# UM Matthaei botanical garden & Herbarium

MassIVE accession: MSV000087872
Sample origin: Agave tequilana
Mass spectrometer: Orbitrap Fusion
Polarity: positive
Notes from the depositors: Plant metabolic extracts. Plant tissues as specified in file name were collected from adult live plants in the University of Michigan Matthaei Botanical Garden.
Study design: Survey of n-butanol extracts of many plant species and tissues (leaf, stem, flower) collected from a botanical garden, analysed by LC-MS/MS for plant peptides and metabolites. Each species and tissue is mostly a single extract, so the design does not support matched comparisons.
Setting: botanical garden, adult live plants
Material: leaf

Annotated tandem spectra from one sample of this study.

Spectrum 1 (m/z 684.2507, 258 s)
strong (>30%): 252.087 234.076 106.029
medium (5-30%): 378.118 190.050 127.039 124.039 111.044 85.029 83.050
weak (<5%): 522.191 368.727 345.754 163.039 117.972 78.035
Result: Precursor ion composition C31H42NO16+; no structure assigned.
Fragment ions: 378.118 = C18H20NO8+; 252.087 = C12H14NO5+; 234.076 = C12H12NO4+; 190.050 = C10H8NO3+; 163.039 = C9H7O3+; 127.039 = C6H7O3+; 111.044 = C6H7O2+; 85.029 = C4H5O2+; 83.050 = C5H7O+

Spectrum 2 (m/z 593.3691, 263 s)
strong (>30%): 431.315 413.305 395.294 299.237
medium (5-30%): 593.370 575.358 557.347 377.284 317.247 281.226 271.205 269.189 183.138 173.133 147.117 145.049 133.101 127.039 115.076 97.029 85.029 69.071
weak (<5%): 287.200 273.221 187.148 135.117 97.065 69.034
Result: The ion is C33H53O9+. Estimated probability 1.00.
Fragment ions: 593.370 = C33H53O9+ (precursor); 575.358 = C33H51O8+; 557.347 = C33H49O7+; 431.315 = C27H43O4+; 413.305 = C27H41O3+; 395.294 = C27H39O2+; 317.247 = C21H33O2+; 299.237 = C21H31O+; 287.200 = C19H27O2+; 281.226 = C21H29+; 273.221 = C19H29O+; 269.189 = C19H25O+; 187.148 = C14H19+; 183.138 = C11H19O2+; 173.133 = C13H17+; 147.117 = C11H15+; 145.049 = C6H9O4+; 135.117 = C10H15+; 133.101 = C10H13+; 127.039 = C6H7O3+; 115.076 = C6H11O2+; 97.065 = C6H9O+; 97.029 = C5H5O2+; 85.029 = C4H5O2+; 69.071 = C5H9+; 69.034 = C4H5O+

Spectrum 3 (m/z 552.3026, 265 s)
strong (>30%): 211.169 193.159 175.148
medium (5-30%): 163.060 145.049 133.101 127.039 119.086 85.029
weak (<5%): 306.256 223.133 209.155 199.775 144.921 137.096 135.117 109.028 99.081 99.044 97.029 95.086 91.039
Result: Ion C25H46NO12+, likely [M+NH4]+ of C25H42O12; structure open. Estimated probability 0.91.
Fragment ions: 211.169 = C13H23O2+; 193.159 = C13H21O+; 175.148 = C13H19+; 163.060 = C6H11O5+; 145.049 = C6H9O4+; 135.117 = C10H15+; 133.101 = C10H13+; 127.039 = C6H7O3+; 119.086 = C9H11+; 97.029 = C5H5O2+; 85.029 = C4H5O2+
Structure candidates for C25H42O12 [M+NH4]+, most likely first: 22% CC1=C(C=CC(C)OC2OC(CO)C(O)C(O)C2O)C(C)(C)CC(OC2OC(CO)C(O)C(O)C2O)C1; 6% 3-hydroxy-beta-ionol 3-[glucosyl-(1->6)-glucoside], CC1=C(C=CC(C)O)C(C)(C)CC(OC2OC(COC3OC(CO)C(O)C(O)C3O)C(O)C(O)C2O)C1; 72% something else

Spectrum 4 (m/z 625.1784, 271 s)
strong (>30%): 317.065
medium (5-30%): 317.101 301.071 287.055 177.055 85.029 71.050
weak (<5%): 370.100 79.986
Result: The ion is C28H33O16+. Estimated probability 1.00.
Fragment ions: 317.065 = C16H13O7+; 301.071 = C16H13O6+; 287.055 = C15H11O6+; 177.055 = C10H9O3+; 85.029 = C4H5O2+; 71.050 = C4H7O+

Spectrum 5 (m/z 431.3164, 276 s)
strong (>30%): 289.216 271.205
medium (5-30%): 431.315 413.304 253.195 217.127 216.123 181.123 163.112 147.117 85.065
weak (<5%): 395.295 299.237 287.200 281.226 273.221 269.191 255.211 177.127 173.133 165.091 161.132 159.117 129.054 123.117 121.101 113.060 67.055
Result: The ion is C27H43O4+. Possibly formed in the source. Estimated probability 1.00.
Fragment ions: 431.315 = C27H43O4+ (precursor); 413.304 = C27H41O3+; 395.295 = C27H39O2+; 289.216 = C19H29O2+; 273.221 = C19H29O+; 271.205 = C19H27O+; 253.195 = C19H25+; 181.123 = C11H17O2+; 163.112 = C11H15O+; 147.117 = C11H15+; 85.065 = C5H9O+

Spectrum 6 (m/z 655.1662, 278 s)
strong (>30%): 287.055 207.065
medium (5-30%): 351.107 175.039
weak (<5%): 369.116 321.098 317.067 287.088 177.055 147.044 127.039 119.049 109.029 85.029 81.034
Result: The ion is C32H31O15+. Estimated probability 1.00.
Fragment ions: 351.107 = C17H19O8+; 287.055 = C15H11O6+; 207.065 = C11H11O4+; 177.055 = C10H9O3+; 175.039 = C10H7O3+

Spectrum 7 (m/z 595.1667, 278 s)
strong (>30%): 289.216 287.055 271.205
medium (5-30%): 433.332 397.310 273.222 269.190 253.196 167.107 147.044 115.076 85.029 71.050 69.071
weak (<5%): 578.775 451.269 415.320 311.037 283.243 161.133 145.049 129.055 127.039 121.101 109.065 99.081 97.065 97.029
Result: The ion is C27H31O15+. Likely class: Flavonoids. Estimated probability 1.00.
Fragment ions: 287.055 = C15H11O6+; 271.205 = C19H27O+; 269.190 = C19H25O+; 253.196 = C19H25+; 167.107 = C10H15O2+; 147.044 = C9H7O2+; 145.049 = C6H9O4+; 129.055 = C6H9O3+; 127.039 = C6H7O3+; 115.076 = C6H11O2+; 109.065 = C7H9O+; 99.081 = C6H11O+; 97.065 = C6H9O+; 97.029 = C5H5O2+; 85.029 = C4H5O2+; 71.050 = C4H7O+; 69.071 = C5H9+

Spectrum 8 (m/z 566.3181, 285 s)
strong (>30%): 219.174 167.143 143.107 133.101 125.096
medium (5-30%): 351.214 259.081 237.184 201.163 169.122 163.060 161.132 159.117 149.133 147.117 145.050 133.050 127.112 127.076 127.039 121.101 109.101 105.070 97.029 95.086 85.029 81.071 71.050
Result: Ion C26H48NO12+, likely [M+NH4]+ of C26H44O12; structure open. Estimated probability 0.99.
Fragment ions: 259.081 = C11H15O7+; 237.184 = C15H25O2+; 219.174 = C15H23O+; 201.163 = C15H21+; 169.122 = C10H17O2+; 167.143 = C11H19O+; 163.060 = C6H11O5+; 161.132 = C12H17+; 159.117 = C12H15+; 149.133 = C11H17+; 147.117 = C11H15+; 145.050 = C6H9O4+; 143.107 = C8H15O2+; 133.101 = C10H13+; 133.050 = C5H9O4+; 127.112 = C8H15O+; 127.076 = C7H11O2+; 127.039 = C6H7O3+; 125.096 = C8H13O+; 121.101 = C9H13+; 109.101 = C8H13+; 105.070 = C8H9+; 97.029 = C5H5O2+; 95.086 = C7H11+; 85.029 = C4H5O2+; 81.071 = C6H9+; 71.050 = C4H7O+
